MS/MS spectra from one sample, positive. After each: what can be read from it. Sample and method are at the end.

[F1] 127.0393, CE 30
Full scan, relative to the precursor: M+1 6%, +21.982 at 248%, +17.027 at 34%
strong (>30%): 127.0396 [precursor] 43.0180 [C2H3O+]
medium (5-30%): 108.0449 100.0759 82.0653 71.0494 [C4H7O+]
Annotation: Composition C6H7O3+; not identified further. tR 4.5 min.

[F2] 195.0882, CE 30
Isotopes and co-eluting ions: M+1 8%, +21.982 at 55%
strong (>30%): 153.0780 [C6H9N4O+] 135.0444 58.0654 [C3H8N+]
medium (5-30%): 89.0601 67.0292 [C3H3N2+] 51.0257 45.0337 [C2H5O+]
Annotation: Composition C8H11N4O2+; not identified further. tR 4.5 min.

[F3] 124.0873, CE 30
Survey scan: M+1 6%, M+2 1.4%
strong (>30%): 124.0873 [precursor] 42.0340 [C2H4N+]
weak (<5%): 96.0450 83.0607 [C4H7N2+] 59.0494
Annotation: Composition C6H10N3+; not identified further. tR 4.5 min.

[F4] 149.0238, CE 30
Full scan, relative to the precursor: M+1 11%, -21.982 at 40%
strong (>30%): 149.0239 [precursor]
medium (5-30%): 126.9727 121.0287 [C7H5O2+]
weak (<5%): 121.0392 83.9828
Annotation: Composition C8H5O3+; not identified further. Possibly formed in the source. tR 4.5 min.

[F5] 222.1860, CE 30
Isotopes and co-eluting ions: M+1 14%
strong (>30%): 177.1280 [C12H17O+]
medium (5-30%): 222.1858 [precursor] 178.1317
Annotation: Composition C14H24NO+; not identified further. tR 4.5 min.

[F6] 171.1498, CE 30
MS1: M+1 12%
strong (>30%): 171.1497 [precursor] 148.9774 89.0712 [C3H9N2O+] 72.0446 [C3H6NO+] 46.0653 [C2H8N+]
medium (5-30%): 130.9668 125.9612 107.9506 83.0859 [C6H11+] 55.0544 [C4H7+]
Annotation: Likely formula C9H18N2O ([M+H]+, ion C9H19N2O+). Class: Organic carbonic acids and derivatives. tR 4.5 min.
Ranked candidates for C9H18N2O [M+H]+: 3-Cyclohexyl-1,1-dimethylurea, CN(C)C(=O)NC1CCCCC1 37%; something else 63%

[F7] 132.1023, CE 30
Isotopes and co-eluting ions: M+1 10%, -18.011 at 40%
strong (>30%): 86.0966 [C5H12N+]
medium (5-30%): 111.0206 89.0024 88.0045 87.1002
weak (<5%): 132.1024 [precursor] 98.0075 97.0098 42.0341 [C2H4N+]
Annotation: Likely formula C6H13NO2 ([M+H]+, ion C6H14NO2+). Class: Carboxylic acids and derivatives. tR 4.5 min.
Ranked candidates for C6H13NO2 [M+H]+: Leucine, CC(C)CC(N)C(=O)O 13%; Isoleucine, CCC(C)C(N)C(=O)O 6%; Norleucine, CCCCC(N)C(=O)O 4%; something else 77%

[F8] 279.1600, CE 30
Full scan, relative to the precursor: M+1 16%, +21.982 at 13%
strong (>30%): 149.0238 [C8H5O3+]
medium (5-30%): 219.0582 150.0275 123.1173 [C9H15+] 95.0860 [C7H11+] 81.0703 [C6H9+] 67.0546 [C5H7+] 57.0702 [C4H9+]
weak (<5%): 279.1578 [precursor] 109.1011 [C8H13+]
Annotation: Formula C16H22O4, ion [M+H]+. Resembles Dibutyl phthalate (CCCCOC(=O)c1ccccc1C(=O)OCCCC) but not peak for peak; possibly an isomer. Alternative with the same formula: Diisobutyl phthalate (CC(C)COC(=O)c1ccccc1C(=O)OCC(C)C). Belongs to Benzenoids > Benzene and substituted derivatives. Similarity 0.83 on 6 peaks. tR 4.5 min.

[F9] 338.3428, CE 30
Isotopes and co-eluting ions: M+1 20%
strong (>30%): 202.1109 123.1162 97.1016 [C7H13+] 95.0859 [C7H11+] 57.0703 [C4H9+]
Annotation: Composition C22H44NO+; not identified further. tR 4.5 min.

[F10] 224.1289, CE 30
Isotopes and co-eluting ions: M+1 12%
strong (>30%): 224.1286 [precursor] 178.1314 165.0552 [C9H9O3+] 121.0651 [C8H9O+] 93.0701 [C7H9+]
medium (5-30%): 200.9730 177.9572 155.9753 79.0544 [C6H7+] 58.0653 [C3H8N+]
Annotation: Composition C12H18NO3+; not identified further. tR 4.5 min.

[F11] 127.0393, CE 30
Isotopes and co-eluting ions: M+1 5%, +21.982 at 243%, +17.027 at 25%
strong (>30%): 127.0394 [precursor]
medium (5-30%): 108.0445 84.9599 82.0655 81.0334 [C5H5O+] 71.0494 [C4H7O+] 43.0180 [C2H3O+]
Annotation: Composition C6H7O3+; not identified further. Class: Pyrans. tR 4.5 min.

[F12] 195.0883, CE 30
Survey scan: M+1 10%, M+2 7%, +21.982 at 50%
strong (>30%): 153.0778 [C6H9N4O+] 135.0443 58.0653 [C3H8N+] 45.0337 [C2H5O+]
medium (5-30%): 136.0479 126.9718 89.0605 67.0296 [C3H3N2+] 52.8994
Annotation: Composition C8H11N4O2+; not identified further. tR 4.5 min.

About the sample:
Source: Acinetobacter johnsonii
MS platform: Thermo Orbitrap Exploris 120
Run details: material: sterilized milk culture; treatment: psychrophilic isolate inoculated, 6.5 C for 10 days; group: psychrophile; strain: isolate F22; method: positive ion mode; chromatography: Reversed phase; ACQUITY UPLC HSS T3 (150 x 2.1mm,1.8um)
Title: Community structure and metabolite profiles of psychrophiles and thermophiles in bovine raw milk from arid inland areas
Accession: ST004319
